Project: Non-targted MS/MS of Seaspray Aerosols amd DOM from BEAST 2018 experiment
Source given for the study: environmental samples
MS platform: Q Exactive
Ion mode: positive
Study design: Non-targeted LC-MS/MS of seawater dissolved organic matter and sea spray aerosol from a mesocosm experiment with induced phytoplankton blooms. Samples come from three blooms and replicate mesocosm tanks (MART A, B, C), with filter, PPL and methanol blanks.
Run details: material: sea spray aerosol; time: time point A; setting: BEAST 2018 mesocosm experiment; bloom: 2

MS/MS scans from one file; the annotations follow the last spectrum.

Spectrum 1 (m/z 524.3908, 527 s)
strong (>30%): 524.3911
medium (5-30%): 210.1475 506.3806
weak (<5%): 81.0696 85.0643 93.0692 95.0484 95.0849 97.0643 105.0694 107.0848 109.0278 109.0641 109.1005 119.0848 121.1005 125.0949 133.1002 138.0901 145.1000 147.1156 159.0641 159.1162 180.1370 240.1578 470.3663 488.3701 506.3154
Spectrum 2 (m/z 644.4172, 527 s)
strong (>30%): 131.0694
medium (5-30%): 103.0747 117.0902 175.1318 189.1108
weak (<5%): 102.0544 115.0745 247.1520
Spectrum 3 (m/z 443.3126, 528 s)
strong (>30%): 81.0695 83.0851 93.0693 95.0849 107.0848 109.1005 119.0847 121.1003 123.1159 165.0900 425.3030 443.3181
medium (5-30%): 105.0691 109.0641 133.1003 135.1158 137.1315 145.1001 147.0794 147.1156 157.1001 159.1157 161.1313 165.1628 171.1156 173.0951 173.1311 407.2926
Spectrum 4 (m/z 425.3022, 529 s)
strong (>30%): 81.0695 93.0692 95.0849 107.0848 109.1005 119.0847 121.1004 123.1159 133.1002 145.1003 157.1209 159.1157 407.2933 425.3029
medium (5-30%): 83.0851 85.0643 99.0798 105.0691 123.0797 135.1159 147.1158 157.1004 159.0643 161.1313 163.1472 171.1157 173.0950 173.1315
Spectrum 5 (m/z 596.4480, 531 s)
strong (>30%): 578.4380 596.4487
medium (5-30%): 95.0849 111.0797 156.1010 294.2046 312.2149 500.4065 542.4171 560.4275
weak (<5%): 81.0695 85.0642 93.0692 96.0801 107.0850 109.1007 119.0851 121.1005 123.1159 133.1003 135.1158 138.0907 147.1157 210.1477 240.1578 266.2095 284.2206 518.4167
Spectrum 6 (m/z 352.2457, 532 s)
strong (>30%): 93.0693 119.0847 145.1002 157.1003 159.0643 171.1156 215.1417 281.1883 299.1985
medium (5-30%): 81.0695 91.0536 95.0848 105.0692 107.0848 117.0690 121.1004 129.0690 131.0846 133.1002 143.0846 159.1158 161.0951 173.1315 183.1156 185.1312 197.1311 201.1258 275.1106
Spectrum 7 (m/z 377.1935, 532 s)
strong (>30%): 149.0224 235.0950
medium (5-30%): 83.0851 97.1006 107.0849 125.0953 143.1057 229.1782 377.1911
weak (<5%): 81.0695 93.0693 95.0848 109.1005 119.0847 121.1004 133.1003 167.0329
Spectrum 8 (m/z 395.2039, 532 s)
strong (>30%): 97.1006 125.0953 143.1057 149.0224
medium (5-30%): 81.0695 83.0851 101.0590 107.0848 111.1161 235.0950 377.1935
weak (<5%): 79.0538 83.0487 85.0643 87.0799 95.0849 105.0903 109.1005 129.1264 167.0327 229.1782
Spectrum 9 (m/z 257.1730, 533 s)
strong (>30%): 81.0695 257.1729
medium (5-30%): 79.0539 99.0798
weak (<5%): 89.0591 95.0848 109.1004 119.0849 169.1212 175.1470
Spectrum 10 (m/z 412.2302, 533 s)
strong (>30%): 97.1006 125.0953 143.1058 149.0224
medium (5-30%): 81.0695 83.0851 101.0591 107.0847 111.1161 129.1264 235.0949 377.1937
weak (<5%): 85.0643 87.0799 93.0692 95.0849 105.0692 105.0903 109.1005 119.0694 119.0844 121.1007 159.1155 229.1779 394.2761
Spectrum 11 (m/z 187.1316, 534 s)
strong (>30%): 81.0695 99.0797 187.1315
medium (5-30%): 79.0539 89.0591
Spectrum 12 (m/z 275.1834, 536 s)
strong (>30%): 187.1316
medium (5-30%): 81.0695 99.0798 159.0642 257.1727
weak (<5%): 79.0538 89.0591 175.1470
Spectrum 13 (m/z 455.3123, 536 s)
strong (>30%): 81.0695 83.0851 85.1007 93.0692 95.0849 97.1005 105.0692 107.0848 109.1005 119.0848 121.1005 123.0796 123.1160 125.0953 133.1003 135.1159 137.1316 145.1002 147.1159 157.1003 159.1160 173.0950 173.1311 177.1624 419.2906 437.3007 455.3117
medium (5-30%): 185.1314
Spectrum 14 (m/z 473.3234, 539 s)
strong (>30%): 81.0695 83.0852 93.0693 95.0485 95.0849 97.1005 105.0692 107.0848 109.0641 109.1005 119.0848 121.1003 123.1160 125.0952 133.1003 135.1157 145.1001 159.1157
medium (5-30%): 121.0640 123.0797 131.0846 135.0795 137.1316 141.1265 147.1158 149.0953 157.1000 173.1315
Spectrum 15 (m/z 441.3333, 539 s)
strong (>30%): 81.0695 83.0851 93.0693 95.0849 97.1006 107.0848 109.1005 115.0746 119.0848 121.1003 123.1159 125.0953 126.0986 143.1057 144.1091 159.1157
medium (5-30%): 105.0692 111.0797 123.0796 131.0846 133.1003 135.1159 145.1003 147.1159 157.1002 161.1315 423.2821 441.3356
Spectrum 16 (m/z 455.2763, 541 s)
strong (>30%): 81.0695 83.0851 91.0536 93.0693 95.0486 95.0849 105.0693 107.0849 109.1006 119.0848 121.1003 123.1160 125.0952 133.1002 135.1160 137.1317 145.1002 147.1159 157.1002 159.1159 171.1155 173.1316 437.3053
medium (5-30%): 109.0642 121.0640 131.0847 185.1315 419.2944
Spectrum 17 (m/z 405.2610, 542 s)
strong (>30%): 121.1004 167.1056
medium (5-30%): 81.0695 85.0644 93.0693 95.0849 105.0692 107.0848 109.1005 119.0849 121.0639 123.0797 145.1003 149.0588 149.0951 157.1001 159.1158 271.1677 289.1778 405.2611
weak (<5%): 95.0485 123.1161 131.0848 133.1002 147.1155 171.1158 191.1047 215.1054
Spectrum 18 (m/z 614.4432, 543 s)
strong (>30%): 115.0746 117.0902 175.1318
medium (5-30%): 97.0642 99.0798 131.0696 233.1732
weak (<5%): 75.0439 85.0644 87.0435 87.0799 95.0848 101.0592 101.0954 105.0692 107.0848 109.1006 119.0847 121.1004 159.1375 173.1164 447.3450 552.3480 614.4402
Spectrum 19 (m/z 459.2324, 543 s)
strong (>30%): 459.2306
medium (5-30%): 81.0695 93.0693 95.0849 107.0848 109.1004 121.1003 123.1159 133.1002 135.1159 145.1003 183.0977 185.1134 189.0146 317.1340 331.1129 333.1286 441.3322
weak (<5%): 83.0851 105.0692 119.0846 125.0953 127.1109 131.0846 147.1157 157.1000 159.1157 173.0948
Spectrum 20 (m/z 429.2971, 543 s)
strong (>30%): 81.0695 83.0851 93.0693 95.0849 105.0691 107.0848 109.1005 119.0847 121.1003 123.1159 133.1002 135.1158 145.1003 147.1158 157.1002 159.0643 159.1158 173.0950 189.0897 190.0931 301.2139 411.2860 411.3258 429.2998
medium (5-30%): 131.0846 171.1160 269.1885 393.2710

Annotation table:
1 (524.3908): Composition C30H54NO6+; not identified further.
Peaks: m/z 81.0696 C6H9+; m/z 85.0643 C5H9O+; m/z 93.0692 C7H9+; m/z 95.0484 C6H7O+; m/z 95.0849 C7H11+; m/z 107.0848 C8H11+; m/z 109.1005 C8H13+; m/z 121.1005 C9H13+; m/z 133.1002 C10H13+; m/z 138.0901 C8H12NO+; m/z 159.0641 C7H11O4+; m/z 180.1370 C11H18NO+; m/z 210.1475 C12H20NO2+; m/z 240.1578 C13H22NO3+; m/z 488.3701 C30H50NO4+ loss of 2 H2O; m/z 506.3806 C30H52NO5+ loss of H2O; m/z 524.3911 C30H54NO6+ precursor
2 (644.4172): Ion C30H62NO13+, likely [M+NH4]+ of C30H58O13; structure open. Likely class: Carboxylic acids and derivatives.
Peaks: m/z 103.0747 C5H11O2+; m/z 117.0902 C6H13O2+; m/z 131.0694 C6H11O3+; m/z 175.1318 C9H19O3+; m/z 189.1108 C9H17O4+
3 (443.3126): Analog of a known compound (CC(C(O)C=CC(C)(C)O)C1CCC2(C)C3C(=O)C=C4C(CCC(O)C4(C)C)C3(C)CCC12C); mass difference -30.0470, -C2H6. Ion C28H43O4+, neutral C28H42O4. Treat the relationship as a lead only.
Peaks: m/z 81.0695 C6H9+; m/z 83.0851 C6H11+; m/z 93.0693 C7H9+; m/z 95.0849 C7H11+; m/z 105.0691 C8H9+; m/z 107.0848 C8H11+; m/z 109.0641 C7H9O+; m/z 109.1005 C8H13+; m/z 119.0847 C9H11+; m/z 121.1003 C9H13+; m/z 123.1159 C9H15+; m/z 133.1003 C10H13+; m/z 135.1158 C10H15+; m/z 145.1001 C11H13+; m/z 147.0794 C10H11O+; m/z 147.1156 C11H15+; m/z 157.1001 C12H13+; m/z 159.1157 C12H15+; m/z 161.1313 C12H17+; m/z 171.1156 C13H15+; m/z 173.0951 C12H13O+; m/z 173.1311 C13H17+
4 (425.3022): Composition C28H41O3+; not identified further. May be an in-source fragment of 3.
Peaks: m/z 81.0695 C6H9+; m/z 83.0851 C6H11+; m/z 85.0643 C5H9O+; m/z 93.0692 C7H9+; m/z 95.0849 C7H11+; m/z 99.0798 C6H11O+; m/z 105.0691 C8H9+; m/z 107.0848 C8H11+; m/z 109.1005 C8H13+; m/z 119.0847 C9H11+; m/z 121.1004 C9H13+; m/z 123.0797 C8H11O+; m/z 123.1159 C9H15+; m/z 133.1002 C10H13+; m/z 135.1159 C10H15+; m/z 145.1003 C11H13+; m/z 147.1158 C11H15+; m/z 157.1004 C12H13+; m/z 157.1209 C9H17O2+; m/z 159.1157 C12H15+; m/z 161.1313 C12H17+; m/z 163.1472 C12H19+; m/z 171.1157 C13H15+; m/z 173.0950 C12H13O+; m/z 173.1315 C13H17+; m/z 425.3029 C28H41O3+ precursor
5 (596.4480): Composition C34H62NO7+; not identified further.
Peaks: m/z 81.0695 C6H9+; m/z 85.0642 C5H9O+; m/z 93.0692 C7H9+; m/z 95.0849 C7H11+; m/z 96.0801 C6H10N+; m/z 107.0850 C8H11+; m/z 109.1007 C8H13+; m/z 111.0797 C7H11O+; m/z 119.0851 C9H11+; m/z 121.1005 C9H13+; m/z 123.1159 C9H15+; m/z 133.1003 C10H13+; m/z 135.1158 C10H15+; m/z 138.0907 C8H12NO+; m/z 147.1157 C11H15+; m/z 156.1010 C8H14NO2+; m/z 210.1477 C12H20NO2+; m/z 240.1578 C13H22NO3+; m/z 266.2095 C16H28NO2+; m/z 284.2206 C16H30NO3+; m/z 294.2046 C17H28NO3+; m/z 312.2149 C17H30NO4+; m/z 500.4065 C32H54NO3+ loss of C2H8O4; m/z 518.4167 C32H56NO4+ loss of C2H6O3; m/z 542.4171 C34H56NO4+ loss of 3 H2O; m/z 560.4275 C34H58NO5+ loss of 2 H2O; m/z 578.4380 C34H60NO6+ loss of H2O; m/z 596.4487 C34H62NO7+ precursor
6 (352.2457): Ion C20H34NO4+, likely [M+NH4]+ of C20H30O4; structure open.
Peaks: m/z 81.0695 C6H9+; m/z 91.0536 C7H7+; m/z 93.0693 C7H9+; m/z 95.0848 C7H11+; m/z 105.0692 C8H9+; m/z 107.0848 C8H11+; m/z 117.0690 C9H9+; m/z 119.0847 C9H11+; m/z 121.1004 C9H13+; m/z 129.0690 C10H9+; m/z 131.0846 C10H11+; m/z 133.1002 C10H13+; m/z 143.0846 C11H11+; m/z 145.1002 C11H13+; m/z 157.1003 C12H13+ loss of C8H21NO4; m/z 159.0643 C7H11O4+ loss of C13H23N; m/z 159.1158 C12H15+ loss of C8H19NO4; m/z 161.0951 C11H13O+ loss of C9H21NO3; m/z 171.1156 C13H15+ loss of C7H19NO4; m/z 173.1315 C13H17+ loss of C7H17NO4; m/z 183.1156 C14H15+ loss of C6H19NO4; m/z 185.1312 C14H17+ loss of C6H17NO4; m/z 281.1883 C20H25O+ loss of H9NO3; m/z 299.1985 C20H27O2+ loss of 2 H2O + NH3
7 (377.1935): Composition C21H29O6+; not identified further. Possibly an in-source product of 10.
Peaks: m/z 83.0851 C6H11+; m/z 97.1006 C7H13+; m/z 107.0849 C8H11+; m/z 125.0953 C8H13O+; m/z 143.1057 C8H15O2+; m/z 149.0224 C8H5O3+; m/z 229.1782 C13H25O3+ loss of C8H4O3; m/z 235.0950 C13H15O4+ loss of C8H14O2; m/z 377.1911 C21H29O6+ precursor
8 (395.2039): Ion C21H31O7+, likely [M+H]+ of C21H30O7; structure open.
Peaks: m/z 81.0695 C6H9+; m/z 83.0851 C6H11+; m/z 87.0799 C5H11O+; m/z 97.1006 C7H13+; m/z 101.0590 C5H9O2+; m/z 105.0903 C5H13O2+; m/z 107.0848 C8H11+; m/z 111.1161 C8H15+; m/z 125.0953 C8H13O+; m/z 129.1264 C8H17O+; m/z 143.1057 C8H15O2+; m/z 149.0224 C8H5O3+; m/z 235.0950 C13H15O4+ loss of C8H16O3; m/z 377.1935 C21H29O6+ loss of H2O
9 (257.1730): Composition C14H25O4+; not identified further.
Peaks: m/z 79.0539 C6H7+ loss of C8H18O4; m/z 81.0695 C6H9+ loss of C8H16O4; m/z 99.0798 C6H11O+ loss of C8H14O3; m/z 169.1212 C10H17O2+ loss of C4H8O2; m/z 257.1729 C14H25O4+ precursor
10 (412.2302): Ion C21H34NO7+, likely [M+NH4]+ of C21H30O7; structure open.
Peaks: m/z 81.0695 C6H9+; m/z 83.0851 C6H11+; m/z 95.0849 C7H11+; m/z 97.1006 C7H13+; m/z 101.0591 C5H9O2+; m/z 107.0847 C8H11+; m/z 111.1161 C8H15+; m/z 125.0953 C8H13O+; m/z 129.1264 C8H17O+; m/z 143.1058 C8H15O2+; m/z 149.0224 C8H5O3+; m/z 235.0949 C13H15O4+ loss of C8H19NO3; m/z 377.1937 C21H29O6+ loss of H2O + NH3
11 (187.1316): Composition C10H19O3+; not identified further.
Peaks: m/z 79.0539 C6H7+ loss of C4H12O3; m/z 81.0695 C6H9+ loss of C4H10O3; m/z 89.0591 C4H9O2+ loss of C6H10O; m/z 99.0797 C6H11O+ loss of C4H8O2; m/z 187.1315 C10H19O3+ precursor
12 (275.1834): Ion C14H27O5+, likely [M+H]+ of C14H26O5; structure open.
Peaks: m/z 81.0695 C6H9+ loss of C8H18O5; m/z 99.0798 C6H11O+ loss of C8H16O4; m/z 159.0642 C7H11O4+ loss of C7H16O; m/z 187.1316 C10H19O3+ loss of C4H8O2; m/z 257.1727 C14H25O4+ loss of H2O
Candidates for C14H26O5 [M+H]+, with the chance of each: CCC(CO)(COC(=O)C(C)C)COC(=O)C(C)C 0.36; [2-(butanoyloxymethyl)-2-(hydroxymethyl)butyl] butanoate, CCCC(=O)OCC(CC)(CO)COC(=O)CCC 0.17; none of these 0.47
13 (455.3123): Composition C29H43O4+; not identified further.
Peaks: m/z 81.0695 C6H9+; m/z 83.0851 C6H11+; m/z 85.1007 C6H13+; m/z 93.0692 C7H9+; m/z 95.0849 C7H11+; m/z 97.1005 C7H13+; m/z 105.0692 C8H9+; m/z 107.0848 C8H11+; m/z 109.1005 C8H13+; m/z 119.0848 C9H11+; m/z 121.1005 C9H13+; m/z 123.0796 C8H11O+; m/z 123.1160 C9H15+; m/z 125.0953 C8H13O+; m/z 133.1003 C10H13+; m/z 135.1159 C10H15+; m/z 137.1316 C10H17+; m/z 145.1002 C11H13+; m/z 147.1159 C11H15+; m/z 157.1003 C12H13+; m/z 159.1160 C12H15+; m/z 173.0950 C12H13O+; m/z 173.1311 C13H17+; m/z 177.1624 C13H21+; m/z 185.1314 C14H17+; m/z 419.2906 C29H39O2+ loss of 2 H2O; m/z 455.3117 C29H43O4+ precursor
14 (473.3234): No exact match. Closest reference: alisol A 24-acetate, CC(=O)OC(C(O)CC(C)C1=C2CC(O)C3C4(C)CCC(=O)C(C)(C)C4CCC3(C)C2(C)CC1)C(C)(C)O ([M+H-H2O]+ 515.3731), shifted by -42.0470 (-C3H6). Ion formula C29H45O5+. The formula is firmer than the structure.
Peaks: m/z 81.0695 C6H9+; m/z 93.0693 C7H9+; m/z 95.0485 C6H7O+; m/z 95.0849 C7H11+; m/z 105.0692 C8H9+; m/z 107.0848 C8H11+; m/z 109.0641 C7H9O+; m/z 109.1005 C8H13+; m/z 119.0848 C9H11+; m/z 121.0640 C8H9O+; m/z 121.1003 C9H13+; m/z 123.0797 C8H11O+; m/z 123.1160 C9H15+; m/z 125.0952 C8H13O+; m/z 131.0846 C10H11+; m/z 133.1003 C10H13+; m/z 135.0795 C9H11O+; m/z 135.1157 C10H15+; m/z 145.1001 C11H13+; m/z 147.1158 C11H15+; m/z 149.0953 C10H13O+; m/z 157.1000 C12H13+; m/z 159.1157 C12H15+; m/z 173.1315 C13H17+
15 (441.3333): Composition C29H45O3+; not identified further.
Peaks: m/z 81.0695 C6H9+; m/z 83.0851 C6H11+; m/z 93.0693 C7H9+; m/z 95.0849 C7H11+; m/z 97.1006 C7H13+; m/z 105.0692 C8H9+; m/z 107.0848 C8H11+; m/z 109.1005 C8H13+; m/z 111.0797 C7H11O+; m/z 115.0746 C6H11O2+; m/z 119.0848 C9H11+; m/z 121.1003 C9H13+; m/z 123.0796 C8H11O+; m/z 123.1159 C9H15+; m/z 125.0953 C8H13O+; m/z 131.0846 C10H11+; m/z 133.1003 C10H13+; m/z 135.1159 C10H15+; m/z 143.1057 C8H15O2+; m/z 145.1003 C11H13+; m/z 147.1159 C11H15+; m/z 157.1002 C12H13+; m/z 159.1157 C12H15+; m/z 161.1315 C12H17+; m/z 441.3356 C29H45O3+ precursor
16 (455.2763): Composition C28H39O5+; not identified further.
Peaks: m/z 81.0695 C6H9+; m/z 83.0851 C6H11+; m/z 91.0536 C7H7+; m/z 93.0693 C7H9+; m/z 95.0486 C6H7O+; m/z 95.0849 C7H11+; m/z 105.0693 C8H9+; m/z 107.0849 C8H11+; m/z 109.0642 C7H9O+; m/z 109.1006 C8H13+; m/z 119.0848 C9H11+; m/z 121.0640 C8H9O+; m/z 121.1003 C9H13+; m/z 123.1160 C9H15+; m/z 125.0952 C8H13O+; m/z 131.0847 C10H11+; m/z 133.1002 C10H13+; m/z 135.1160 C10H15+; m/z 137.1317 C10H17+; m/z 145.1002 C11H13+; m/z 147.1159 C11H15+; m/z 157.1002 C12H13+; m/z 159.1159 C12H15+; m/z 171.1155 C13H15+; m/z 173.1316 C13H17+; m/z 185.1315 C14H17+
17 (405.2610): Ion C24H37O5+, likely [M+H]+ of C24H36O5; structure open.
Peaks: m/z 81.0695 C6H9+; m/z 85.0644 C5H9O+; m/z 93.0693 C7H9+; m/z 95.0485 C6H7O+; m/z 95.0849 C7H11+; m/z 105.0692 C8H9+; m/z 107.0848 C8H11+; m/z 109.1005 C8H13+; m/z 119.0849 C9H11+; m/z 121.0639 C8H9O+; m/z 121.1004 C9H13+; m/z 123.0797 C8H11O+; m/z 123.1161 C9H15+; m/z 133.1002 C10H13+; m/z 145.1003 C11H13+; m/z 147.1155 C11H15+; m/z 149.0588 C9H9O2+; m/z 149.0951 C10H13O+; m/z 157.1001 C12H13+; m/z 159.1158 C12H15+; m/z 167.1056 C10H15O2+; m/z 171.1158 C13H15+; m/z 191.1047 C12H15O2+; m/z 215.1054 C14H15O2+ loss of C10H22O3; m/z 271.1677 C18H23O2+ loss of C6H14O3; m/z 289.1778 C18H25O3+ loss of C6H12O2; m/z 405.2611 C24H37O5+ precursor
18 (614.4432): Ion C30H64NO11+, likely [M+NH4]+ of C30H60O11; structure open. Likely class: Organooxygen compounds.
Peaks: m/z 97.0642 C6H9O+; m/z 99.0798 C6H11O+; m/z 101.0954 C6H13O+; m/z 115.0746 C6H11O2+; m/z 117.0902 C6H13O2+; m/z 131.0696 C6H11O3+; m/z 175.1318 C9H19O3+; m/z 233.1732 C12H25O4+; m/z 614.4402 C30H64NO11+ precursor
Candidates for C30H60O11 [M+NH4]+, with the chance of each: CC(O)COC(C)COC(C)COC(C)COC(C)COC(C)COC(C)COC(C)COC(C)COCC1CO1 (in silico) 0.14; CC(CO)OCC(C)OCC(C)OCC(C)OCC(C)OCC(C)OCC(C)OCC(C)OCC(C)OCC1CO1 (in silico) 0.03; none of these 0.83
19 (459.2324): Ion C24H36NaO7+, likely [M+Na]+ of C24H36O7; structure open.
Peaks: m/z 81.0695 C6H9+; m/z 83.0851 C6H11+; m/z 93.0693 C7H9+; m/z 95.0849 C7H11+; m/z 105.0692 C8H9+; m/z 107.0848 C8H11+; m/z 109.1004 C8H13+; m/z 119.0846 C9H11+; m/z 121.1003 C9H13+; m/z 123.1159 C9H15+; m/z 125.0953 C8H13O+; m/z 127.1109 C8H15O+; m/z 131.0846 C10H11+; m/z 133.1002 C10H13+; m/z 135.1159 C10H15+; m/z 145.1003 C11H13+; m/z 147.1157 C11H15+; m/z 157.1000 C12H13+; m/z 159.1157 C12H15+; m/z 173.0948 C12H13O+; m/z 183.0977 C8H16NaO3+; m/z 185.1134 C8H18NaO3+; m/z 189.0146 C8H6NaO4+; m/z 317.1340 C16H22NaO5+ loss of C8H14O2; m/z 331.1129 C16H20NaO6+ loss of C8H16O; m/z 333.1286 C16H22NaO6+ loss of C8H14O; m/z 459.2306 C24H36NaO7+ precursor
20 (429.2971): No annotation.
